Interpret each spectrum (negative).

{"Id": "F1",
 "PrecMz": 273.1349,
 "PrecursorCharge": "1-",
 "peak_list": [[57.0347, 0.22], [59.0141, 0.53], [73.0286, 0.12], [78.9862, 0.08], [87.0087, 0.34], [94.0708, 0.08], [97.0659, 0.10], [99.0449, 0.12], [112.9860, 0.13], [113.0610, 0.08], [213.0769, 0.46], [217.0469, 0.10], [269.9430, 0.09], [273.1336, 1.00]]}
Composition C13H21O6-; not identified further. Estimated probability 1.00. Retention 13.3 min. CE 28.
Peak assignments: 57.0347: C3H5O-; 59.0141: C2H3O2-; 73.0286: C3H5O2-; 87.0087: C3H3O3- (C10H18O3 lost); 97.0659: C6H9O- (C7H12O5 lost); 99.0449: C5H7O2- (C8H14O4 lost); 113.0610: C6H9O2- (C7H12O4 lost); 213.0769: C10H13O5- (C3H8O lost); 273.1336: C13H21O6- (precursor)

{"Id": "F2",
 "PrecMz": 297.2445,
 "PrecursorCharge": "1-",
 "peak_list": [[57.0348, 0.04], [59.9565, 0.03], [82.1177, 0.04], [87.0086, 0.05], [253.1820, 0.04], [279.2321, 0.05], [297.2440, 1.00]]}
Composition C18H33O3-; not identified further. Estimated probability 0.99. Retention 13.3 min. CE 28.
Peak assignments: 57.0348: C3H5O-; 87.0086: C3H3O3-; 253.1820: C15H25O3- (C3H8 lost); 297.2440: C18H33O3- (precursor)

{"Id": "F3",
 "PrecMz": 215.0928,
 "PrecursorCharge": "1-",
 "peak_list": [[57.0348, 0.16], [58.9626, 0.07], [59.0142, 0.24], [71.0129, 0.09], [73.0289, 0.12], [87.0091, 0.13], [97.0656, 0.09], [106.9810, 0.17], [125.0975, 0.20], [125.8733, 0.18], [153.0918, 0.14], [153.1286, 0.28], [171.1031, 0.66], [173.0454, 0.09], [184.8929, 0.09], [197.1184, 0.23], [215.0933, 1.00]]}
Composition C10H15O5-; not identified further. Estimated probability 1.00. Retention 13.3 min. CE 28.
Peak assignments: 57.0348: C3H5O- (C7H10O4 lost); 59.0142: C2H3O2- (C8H12O3 lost); 73.0289: C3H5O2- (C7H10O3 lost); 87.0091: C3H3O3- (C7H12O2 lost); 97.0656: C6H9O- (C4H6O4 lost); 125.0975: C8H13O- (C2H2O4 lost); 153.0918: C9H13O2- (CH2O3 lost); 171.1031: C9H15O3- (CO2 lost); 173.0454: C7H9O5- (C3H6 lost); 215.0933: C10H15O5- (precursor)

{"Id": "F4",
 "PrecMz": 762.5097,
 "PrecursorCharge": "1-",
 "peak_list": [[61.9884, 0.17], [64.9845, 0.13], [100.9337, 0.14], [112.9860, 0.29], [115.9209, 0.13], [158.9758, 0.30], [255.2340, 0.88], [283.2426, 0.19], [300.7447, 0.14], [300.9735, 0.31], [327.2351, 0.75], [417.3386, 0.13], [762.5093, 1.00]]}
Composition C43H73NO8P-; not identified further. Likely class: Glycerophospholipids. Estimated probability 0.99. Retention 13.3 min. CE 28.
Peak assignments: 255.2340: C16H31O2-; 283.2426: C21H31-; 417.3386: C27H45O3-; 762.5093: C43H73NO8P- (precursor)

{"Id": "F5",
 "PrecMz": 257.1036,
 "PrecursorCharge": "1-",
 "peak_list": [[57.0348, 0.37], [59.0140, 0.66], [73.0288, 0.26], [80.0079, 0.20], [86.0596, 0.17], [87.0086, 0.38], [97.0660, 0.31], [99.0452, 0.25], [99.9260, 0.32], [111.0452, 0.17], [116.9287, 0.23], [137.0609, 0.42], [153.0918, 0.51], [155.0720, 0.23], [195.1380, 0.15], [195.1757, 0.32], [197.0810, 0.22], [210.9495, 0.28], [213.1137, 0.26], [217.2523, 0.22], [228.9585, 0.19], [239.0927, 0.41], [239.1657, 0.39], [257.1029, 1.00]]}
Composition C12H17O6-; not identified further. Estimated probability 0.99. Retention 13.4 min. CE 28.
Peak assignments: 57.0348: C3H5O-; 59.0140: C2H3O2- (C10H14O4 lost); 73.0288: C3H5O2- (C9H12O4 lost); 87.0086: C3H3O3- (C9H14O3 lost); 97.0660: C6H9O- (C6H8O5 lost); 99.0452: C5H7O2- (C7H10O4 lost); 111.0452: C6H7O2- (C6H10O4 lost); 137.0609: C8H9O2- (C4H8O4 lost); 153.0918: C9H13O2- (C3H4O4 lost); 155.0720: C8H11O3- (C4H6O3 lost); 213.1137: C11H17O4- (CO2 lost); 239.0927: C12H15O5- (H2O lost); 257.1029: C12H17O6- (precursor)

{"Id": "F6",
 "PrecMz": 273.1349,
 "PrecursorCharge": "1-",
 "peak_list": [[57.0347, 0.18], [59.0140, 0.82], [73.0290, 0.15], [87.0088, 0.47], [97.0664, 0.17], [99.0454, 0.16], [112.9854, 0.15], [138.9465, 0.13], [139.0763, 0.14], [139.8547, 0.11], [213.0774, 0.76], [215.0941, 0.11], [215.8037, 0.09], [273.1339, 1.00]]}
Composition C13H21O6-; not identified further. Estimated probability 1.00. Retention 13.4 min. CE 28.
Peak assignments: 57.0347: C3H5O-; 59.0140: C2H3O2-; 73.0290: C3H5O2-; 87.0088: C3H3O3- (C10H18O3 lost); 97.0664: C6H9O- (C7H12O5 lost); 99.0454: C5H7O2- (C8H14O4 lost); 139.0763: C8H11O2- (C5H10O4 lost); 213.0774: C10H13O5- (C3H8O lost); 273.1339: C13H21O6- (precursor)

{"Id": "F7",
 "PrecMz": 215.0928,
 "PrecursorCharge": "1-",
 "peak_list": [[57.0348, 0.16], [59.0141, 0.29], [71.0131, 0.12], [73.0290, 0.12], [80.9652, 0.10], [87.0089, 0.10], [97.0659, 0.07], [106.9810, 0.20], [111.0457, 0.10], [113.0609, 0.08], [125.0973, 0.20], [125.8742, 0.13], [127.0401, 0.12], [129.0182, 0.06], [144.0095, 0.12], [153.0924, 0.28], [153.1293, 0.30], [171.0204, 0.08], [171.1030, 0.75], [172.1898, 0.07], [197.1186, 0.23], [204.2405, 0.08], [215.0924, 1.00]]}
Composition C10H15O5-; not identified further. Estimated probability 1.00. Retention 13.4 min. CE 28.
Peak assignments: 57.0348: C3H5O- (C7H10O4 lost); 59.0141: C2H3O2- (C8H12O3 lost); 71.0131: C3H3O2- (C7H12O3 lost); 73.0290: C3H5O2- (C7H10O3 lost); 87.0089: C3H3O3- (C7H12O2 lost); 97.0659: C6H9O- (C4H6O4 lost); 111.0457: C6H7O2- (C4H8O3 lost); 113.0609: C6H9O2- (C4H6O3 lost); 125.0973: C8H13O- (C2H2O4 lost); 127.0401: C6H7O3- (C4H8O2 lost); 153.0924: C9H13O2- (CH2O3 lost); 171.1030: C9H15O3- (CO2 lost); 215.0924: C10H15O5- (precursor)

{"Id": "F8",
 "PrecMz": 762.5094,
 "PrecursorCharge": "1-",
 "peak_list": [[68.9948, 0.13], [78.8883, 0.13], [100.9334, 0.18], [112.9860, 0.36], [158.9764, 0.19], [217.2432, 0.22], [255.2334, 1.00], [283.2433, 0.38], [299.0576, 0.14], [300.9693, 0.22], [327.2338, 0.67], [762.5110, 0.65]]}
Lipid PE 38:6 (C43H74NO8P, [M-H]-); chains and positions are not fixed. Estimated probability 0.93. Retention 13.5 min. CE 28.
Peak assignments: 255.2334: C16H31O2-; 283.2433: C21H31-; 327.2338: C22H31O2-; 762.5110: C43H73NO8P- (precursor)

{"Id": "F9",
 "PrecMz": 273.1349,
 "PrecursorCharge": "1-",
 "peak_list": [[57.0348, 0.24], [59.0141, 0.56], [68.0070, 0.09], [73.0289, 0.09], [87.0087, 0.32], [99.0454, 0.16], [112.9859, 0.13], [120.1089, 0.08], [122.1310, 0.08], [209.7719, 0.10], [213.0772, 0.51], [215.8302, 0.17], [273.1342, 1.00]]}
Composition C13H21O6-; not identified further. Estimated probability 1.00. Retention 13.5 min. CE 28.
Peak assignments: 57.0348: C3H5O-; 59.0141: C2H3O2-; 73.0289: C3H5O2-; 87.0087: C3H3O3- (C10H18O3 lost); 99.0454: C5H7O2- (C8H14O4 lost); 213.0772: C10H13O5- (C3H8O lost); 273.1342: C13H21O6- (precursor)

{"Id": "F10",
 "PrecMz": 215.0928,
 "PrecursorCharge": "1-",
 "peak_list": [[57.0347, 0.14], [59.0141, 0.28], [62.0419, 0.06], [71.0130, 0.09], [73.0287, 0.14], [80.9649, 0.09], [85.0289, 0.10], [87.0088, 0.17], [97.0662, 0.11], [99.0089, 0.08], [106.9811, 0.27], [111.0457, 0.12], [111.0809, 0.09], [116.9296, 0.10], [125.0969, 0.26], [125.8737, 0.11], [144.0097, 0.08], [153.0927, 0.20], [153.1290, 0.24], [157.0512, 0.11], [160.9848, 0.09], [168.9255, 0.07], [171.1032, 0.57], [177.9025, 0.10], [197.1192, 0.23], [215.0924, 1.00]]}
Composition C10H15O5-; not identified further. Estimated probability 1.00. Retention 13.6 min. CE 28.
Peak assignments: 57.0347: C3H5O- (C7H10O4 lost); 59.0141: C2H3O2- (C8H12O3 lost); 71.0130: C3H3O2- (C7H12O3 lost); 73.0287: C3H5O2- (C7H10O3 lost); 85.0289: C4H5O2- (C6H10O3 lost); 87.0088: C3H3O3- (C7H12O2 lost); 97.0662: C6H9O- (C4H6O4 lost); 99.0089: C4H3O3- (C6H12O2 lost); 111.0457: C6H7O2- (C4H8O3 lost); 111.0809: C7H11O- (C3H4O4 lost); 125.0969: C8H13O- (C2H2O4 lost); 153.0927: C9H13O2- (CH2O3 lost); 157.0512: C7H9O4- (C3H6O lost); 171.1032: C9H15O3- (CO2 lost); 215.0924: C10H15O5- (precursor)

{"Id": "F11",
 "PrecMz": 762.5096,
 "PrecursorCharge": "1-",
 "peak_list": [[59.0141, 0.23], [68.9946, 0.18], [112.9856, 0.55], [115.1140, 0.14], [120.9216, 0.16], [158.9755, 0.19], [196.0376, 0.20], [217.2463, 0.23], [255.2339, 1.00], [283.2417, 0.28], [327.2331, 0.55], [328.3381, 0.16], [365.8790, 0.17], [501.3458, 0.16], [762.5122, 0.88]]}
phosphatidylethanolamine; PE 16:0_22:6; C43H74NO8P; [M-H]-. Chain lengths come from the fragments; sn-positions and double-bond positions are open. Retention 13.6 min. CE 28.
Peak assignments: 59.0141: C2H3O2-; 196.0376: C5H11NO5P-; 255.2339: C16H31O2-; 327.2331: C22H31O2-; 762.5122: C43H73NO8P- (precursor)

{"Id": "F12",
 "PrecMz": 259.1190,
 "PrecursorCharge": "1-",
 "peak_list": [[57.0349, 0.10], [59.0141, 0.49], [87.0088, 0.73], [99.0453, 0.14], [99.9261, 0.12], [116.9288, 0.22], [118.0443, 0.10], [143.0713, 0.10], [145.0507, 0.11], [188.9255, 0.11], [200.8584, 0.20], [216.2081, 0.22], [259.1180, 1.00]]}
Composition C12H19O6-; not identified further. Estimated probability 0.96. Retention 13.6 min. CE 28.
Peak assignments: 57.0349: C3H5O-; 59.0141: C2H3O2-; 87.0088: C3H3O3- (C9H16O3 lost); 99.0453: C5H7O2- (C7H12O4 lost); 143.0713: C7H11O3- (C5H8O3 lost); 145.0507: C6H9O4- (C6H10O2 lost); 259.1180: C12H19O6- (precursor)

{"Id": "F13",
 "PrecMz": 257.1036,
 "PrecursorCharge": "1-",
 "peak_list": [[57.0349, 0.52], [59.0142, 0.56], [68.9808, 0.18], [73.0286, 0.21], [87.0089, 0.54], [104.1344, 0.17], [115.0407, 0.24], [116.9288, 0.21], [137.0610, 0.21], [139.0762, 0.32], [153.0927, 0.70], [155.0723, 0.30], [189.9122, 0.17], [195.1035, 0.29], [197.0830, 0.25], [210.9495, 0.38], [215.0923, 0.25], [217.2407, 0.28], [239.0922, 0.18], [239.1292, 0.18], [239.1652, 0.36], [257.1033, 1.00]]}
Composition C12H17O6-; not identified further. Estimated probability 0.99. Retention 13.6 min. CE 28.
Peak assignments: 57.0349: C3H5O-; 59.0142: C2H3O2- (C10H14O4 lost); 73.0286: C3H5O2- (C9H12O4 lost); 87.0089: C3H3O3- (C9H14O3 lost); 115.0407: C5H7O3- (C7H10O3 lost); 137.0610: C8H9O2- (C4H8O4 lost); 139.0762: C8H11O2- (C4H6O4 lost); 153.0927: C9H13O2- (C3H4O4 lost); 155.0723: C8H11O3- (C4H6O3 lost); 195.1035: C11H15O3- (CH2O3 lost); 197.0830: C10H13O4- (C2H4O2 lost); 215.0923: C10H15O5- (C2H2O lost); 239.0922: C12H15O5- (H2O lost); 257.1033: C12H17O6- (precursor)

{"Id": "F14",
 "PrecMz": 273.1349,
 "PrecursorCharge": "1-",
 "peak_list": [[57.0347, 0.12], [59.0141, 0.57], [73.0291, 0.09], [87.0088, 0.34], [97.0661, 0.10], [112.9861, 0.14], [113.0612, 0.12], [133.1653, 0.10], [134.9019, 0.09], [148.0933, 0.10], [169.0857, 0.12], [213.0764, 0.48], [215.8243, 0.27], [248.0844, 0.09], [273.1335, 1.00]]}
Composition C13H21O6-; not identified further. Estimated probability 1.00. Retention 13.7 min. CE 28.
Peak assignments: 57.0347: C3H5O-; 59.0141: C2H3O2-; 73.0291: C3H5O2-; 87.0088: C3H3O3- (C10H18O3 lost); 97.0661: C6H9O- (C7H12O5 lost); 113.0612: C6H9O2- (C7H12O4 lost); 213.0764: C10H13O5- (C3H8O lost); 273.1335: C13H21O6- (precursor)

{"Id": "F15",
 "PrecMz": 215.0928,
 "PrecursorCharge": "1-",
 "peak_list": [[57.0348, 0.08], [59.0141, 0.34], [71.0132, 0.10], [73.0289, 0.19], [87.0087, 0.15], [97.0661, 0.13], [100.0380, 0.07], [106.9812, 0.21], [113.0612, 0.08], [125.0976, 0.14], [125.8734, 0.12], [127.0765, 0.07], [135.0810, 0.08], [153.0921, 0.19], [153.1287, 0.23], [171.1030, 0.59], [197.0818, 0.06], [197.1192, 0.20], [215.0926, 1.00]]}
Composition C10H15O5-; not identified further. Estimated probability 1.00. Retention 13.7 min. CE 28.
Peak assignments: 57.0348: C3H5O- (C7H10O4 lost); 59.0141: C2H3O2- (C8H12O3 lost); 71.0132: C3H3O2- (C7H12O3 lost); 73.0289: C3H5O2- (C7H10O3 lost); 87.0087: C3H3O3- (C7H12O2 lost); 97.0661: C6H9O- (C4H6O4 lost); 113.0612: C6H9O2- (C4H6O3 lost); 125.0976: C8H13O- (C2H2O4 lost); 127.0765: C7H11O2- (C3H4O3 lost); 135.0810: C9H11O- (CH4O4 lost); 153.0921: C9H13O2- (CH2O3 lost); 171.1030: C9H15O3- (CO2 lost); 197.0818: C10H13O4- (H2O lost); 215.0926: C10H15O5- (precursor)

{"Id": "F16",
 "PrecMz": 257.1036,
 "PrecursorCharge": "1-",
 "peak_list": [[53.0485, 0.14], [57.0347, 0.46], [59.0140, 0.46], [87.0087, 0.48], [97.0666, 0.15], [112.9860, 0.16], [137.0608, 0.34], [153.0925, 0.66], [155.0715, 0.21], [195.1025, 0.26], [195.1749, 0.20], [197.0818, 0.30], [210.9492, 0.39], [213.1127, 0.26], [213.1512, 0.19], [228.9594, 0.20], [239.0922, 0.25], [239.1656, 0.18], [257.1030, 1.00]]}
Composition C12H17O6-; not identified further. Estimated probability 0.99. Retention 13.8 min. CE 28.
Peak assignments: 57.0347: C3H5O-; 59.0140: C2H3O2- (C10H14O4 lost); 87.0087: C3H3O3- (C9H14O3 lost); 97.0666: C6H9O- (C6H8O5 lost); 137.0608: C8H9O2- (C4H8O4 lost); 153.0925: C9H13O2- (C3H4O4 lost); 155.0715: C8H11O3- (C4H6O3 lost); 195.1025: C11H15O3- (CH2O3 lost); 197.0818: C10H13O4- (C2H4O2 lost); 213.1127: C11H17O4- (CO2 lost); 239.0922: C12H15O5- (H2O lost); 257.1030: C12H17O6- (precursor)

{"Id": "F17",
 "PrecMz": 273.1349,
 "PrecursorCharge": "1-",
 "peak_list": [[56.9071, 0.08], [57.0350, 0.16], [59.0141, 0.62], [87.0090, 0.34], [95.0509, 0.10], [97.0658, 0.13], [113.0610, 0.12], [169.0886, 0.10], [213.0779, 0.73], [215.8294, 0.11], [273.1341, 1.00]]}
Composition C13H21O6-; not identified further. Estimated probability 1.00. Retention 13.8 min. CE 28.
Peak assignments: 57.0350: C3H5O-; 59.0141: C2H3O2-; 87.0090: C3H3O3- (C10H18O3 lost); 95.0509: C6H7O- (C7H14O5 lost); 97.0658: C6H9O- (C7H12O5 lost); 113.0610: C6H9O2- (C7H12O4 lost); 213.0779: C10H13O5- (C3H8O lost); 273.1341: C13H21O6- (precursor)

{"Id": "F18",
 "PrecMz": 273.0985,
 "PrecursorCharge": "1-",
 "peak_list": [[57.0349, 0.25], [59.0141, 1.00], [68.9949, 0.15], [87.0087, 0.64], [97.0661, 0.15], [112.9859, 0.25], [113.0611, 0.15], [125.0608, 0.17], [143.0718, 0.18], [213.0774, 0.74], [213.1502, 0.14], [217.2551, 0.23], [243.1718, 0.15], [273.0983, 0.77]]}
Composition C12H17O7-; not identified further. Estimated probability 0.99. Retention 13.8 min. CE 28.
Peak assignments: 57.0349: C3H5O-; 59.0141: C2H3O2-; 87.0087: C3H3O3- (C9H14O4 lost); 97.0661: C6H9O- (C6H8O6 lost); 113.0611: C6H9O2- (C6H8O5 lost); 125.0608: C7H9O2- (C5H8O5 lost); 143.0718: C7H11O3- (C5H6O4 lost); 213.0774: C10H13O5- (C2H4O2 lost); 273.0983: C12H17O7- (precursor)

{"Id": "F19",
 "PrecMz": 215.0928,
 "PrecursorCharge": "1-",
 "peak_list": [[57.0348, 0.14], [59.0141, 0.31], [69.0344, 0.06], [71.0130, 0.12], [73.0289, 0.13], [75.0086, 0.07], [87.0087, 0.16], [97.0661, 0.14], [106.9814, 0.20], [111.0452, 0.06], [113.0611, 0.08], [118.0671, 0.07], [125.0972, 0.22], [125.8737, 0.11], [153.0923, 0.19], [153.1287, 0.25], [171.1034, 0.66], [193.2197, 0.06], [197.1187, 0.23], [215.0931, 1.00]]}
Composition C10H15O5-; not identified further. Estimated probability 1.00. Retention 13.8 min. CE 28.
Peak assignments: 57.0348: C3H5O- (C7H10O4 lost); 59.0141: C2H3O2- (C8H12O3 lost); 69.0344: C4H5O- (C6H10O4 lost); 71.0130: C3H3O2- (C7H12O3 lost); 73.0289: C3H5O2- (C7H10O3 lost); 75.0086: C2H3O3- (C8H12O2 lost); 87.0087: C3H3O3- (C7H12O2 lost); 97.0661: C6H9O- (C4H6O4 lost); 111.0452: C6H7O2- (C4H8O3 lost); 113.0611: C6H9O2- (C4H6O3 lost); 125.0972: C8H13O- (C2H2O4 lost); 153.0923: C9H13O2- (CH2O3 lost); 171.1034: C9H15O3- (CO2 lost); 215.0931: C10H15O5- (precursor)

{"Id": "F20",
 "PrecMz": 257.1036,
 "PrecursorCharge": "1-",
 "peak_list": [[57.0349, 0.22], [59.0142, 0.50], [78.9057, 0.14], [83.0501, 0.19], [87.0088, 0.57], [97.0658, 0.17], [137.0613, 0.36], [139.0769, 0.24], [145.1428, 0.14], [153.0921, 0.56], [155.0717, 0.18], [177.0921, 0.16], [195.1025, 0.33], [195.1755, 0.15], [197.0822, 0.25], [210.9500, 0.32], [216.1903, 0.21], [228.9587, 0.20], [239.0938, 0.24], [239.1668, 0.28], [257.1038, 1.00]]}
Composition C12H17O6-; not identified further. Estimated probability 0.99. Retention 13.9 min. CE 28.
Peak assignments: 57.0349: C3H5O-; 59.0142: C2H3O2- (C10H14O4 lost); 83.0501: C5H7O- (C7H10O5 lost); 87.0088: C3H3O3- (C9H14O3 lost); 97.0658: C6H9O- (C6H8O5 lost); 137.0613: C8H9O2- (C4H8O4 lost); 139.0769: C8H11O2- (C4H6O4 lost); 153.0921: C9H13O2- (C3H4O4 lost); 155.0717: C8H11O3- (C4H6O3 lost); 177.0921: C11H13O2- (CH4O4 lost); 195.1025: C11H15O3- (CH2O3 lost); 197.0822: C10H13O4- (C2H4O2 lost); 239.0938: C12H15O5- (H2O lost); 257.1038: C12H17O6- (precursor)

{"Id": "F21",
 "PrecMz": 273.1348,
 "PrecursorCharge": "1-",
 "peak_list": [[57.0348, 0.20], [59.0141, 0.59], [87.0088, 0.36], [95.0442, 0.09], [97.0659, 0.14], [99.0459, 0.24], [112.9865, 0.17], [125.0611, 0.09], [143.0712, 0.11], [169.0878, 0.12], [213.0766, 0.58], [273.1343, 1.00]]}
Composition C13H21O6-; not identified further. Estimated probability 1.00. Retention 13.9 min. CE 28.
Peak assignments: 57.0348: C3H5O-; 59.0141: C2H3O2-; 87.0088: C3H3O3- (C10H18O3 lost); 97.0659: C6H9O- (C7H12O5 lost); 99.0459: C5H7O2- (C8H14O4 lost); 125.0611: C7H9O2- (C6H12O4 lost); 143.0712: C7H11O3- (C6H10O3 lost); 169.0878: C9H13O3- (C4H8O3 lost); 213.0766: C10H13O5- (C3H8O lost); 273.1343: C13H21O6- (precursor)

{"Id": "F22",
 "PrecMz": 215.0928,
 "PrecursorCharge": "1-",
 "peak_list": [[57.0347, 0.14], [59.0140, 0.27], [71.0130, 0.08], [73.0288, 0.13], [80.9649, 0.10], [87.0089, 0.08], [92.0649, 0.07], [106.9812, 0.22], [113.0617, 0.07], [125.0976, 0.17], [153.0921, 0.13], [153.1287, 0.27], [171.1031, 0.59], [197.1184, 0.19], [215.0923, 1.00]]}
Composition C10H15O5-; not identified further. Estimated probability 1.00. Retention 14.0 min. CE 28.
Peak assignments: 57.0347: C3H5O- (C7H10O4 lost); 59.0140: C2H3O2- (C8H12O3 lost); 71.0130: C3H3O2- (C7H12O3 lost); 73.0288: C3H5O2- (C7H10O3 lost); 87.0089: C3H3O3- (C7H12O2 lost); 113.0617: C6H9O2- (C4H6O3 lost); 125.0976: C8H13O- (C2H2O4 lost); 153.0921: C9H13O2- (CH2O3 lost); 171.1031: C9H15O3- (CO2 lost); 215.0923: C10H15O5- (precursor)

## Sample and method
Organism: Mus musculus
MS platform: Thermo Q Exactive HF hybrid Orbitrap
Preparation in this study: Liver homogenised in PBS, SPLASH internal standards, Bligh-Dyer extraction, resuspended in methanol:chloroform 9:1; Vanquish UHPLC with Q Exactive HF, data-dependent acquisition, positive and negative ESI.
Sample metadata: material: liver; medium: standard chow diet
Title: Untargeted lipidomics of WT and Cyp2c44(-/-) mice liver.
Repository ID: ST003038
